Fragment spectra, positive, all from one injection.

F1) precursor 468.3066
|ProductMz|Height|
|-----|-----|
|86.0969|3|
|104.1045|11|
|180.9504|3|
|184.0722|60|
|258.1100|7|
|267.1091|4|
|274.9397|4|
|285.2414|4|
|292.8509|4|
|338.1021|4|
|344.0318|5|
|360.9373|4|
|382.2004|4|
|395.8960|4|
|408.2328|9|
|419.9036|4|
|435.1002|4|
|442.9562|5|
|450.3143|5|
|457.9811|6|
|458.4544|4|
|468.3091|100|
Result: The ion is C22H47NO7P+. Estimated probability 0.99. Retention time: 461 s.
Fragment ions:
m/z 468.3091 C22H47NO7P+ precursor
m/z 382.2004 C16H33NO7P+ (loss of C6H14)
m/z 285.2414 C17H33O3+
m/z 258.1100 C8H21NO6P+
m/z 184.0722 C5H15NO4P+
m/z 86.0969 C5H12N+

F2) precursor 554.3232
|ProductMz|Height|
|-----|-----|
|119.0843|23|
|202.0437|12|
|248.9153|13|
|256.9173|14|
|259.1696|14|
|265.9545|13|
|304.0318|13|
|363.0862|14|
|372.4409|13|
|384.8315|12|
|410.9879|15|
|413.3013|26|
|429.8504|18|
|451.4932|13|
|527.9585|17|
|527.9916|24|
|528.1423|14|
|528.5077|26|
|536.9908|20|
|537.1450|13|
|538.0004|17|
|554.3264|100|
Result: [M+H]+ of LPE 24:6, C29H48NO7P (rule-based lipid annotation). Retention time: 521 s.
Fragment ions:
m/z 554.3264 C29H49NO7P+ precursor
m/z 259.1696 C17H23O2+
m/z 119.0843 C9H11+

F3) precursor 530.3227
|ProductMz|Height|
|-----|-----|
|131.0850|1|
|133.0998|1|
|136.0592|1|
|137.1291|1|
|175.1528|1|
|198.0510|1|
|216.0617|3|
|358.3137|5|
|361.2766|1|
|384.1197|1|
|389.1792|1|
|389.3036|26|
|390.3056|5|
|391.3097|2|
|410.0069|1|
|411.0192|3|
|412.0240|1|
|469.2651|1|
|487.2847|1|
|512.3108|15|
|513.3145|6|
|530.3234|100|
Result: [M+H]+ of LPE 22:4, C27H48NO7P. Estimated probability 0.92. Retention time: 524 s.
Fragment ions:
m/z 530.3234 C27H49NO7P+ precursor
m/z 512.3108 C27H47NO6P+ (loss of H2O)
m/z 389.3036 C25H41O3+
m/z 216.0617 C5H15NO6P+
m/z 198.0510 C5H13NO5P+
m/z 136.0592 C4H10NO4+
m/z 133.0998 C10H13+
m/z 131.0850 C10H11+

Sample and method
Sample origin: Mus musculus
Acquired on: maXis
This injection: health: autism spectrum disorder model
Project: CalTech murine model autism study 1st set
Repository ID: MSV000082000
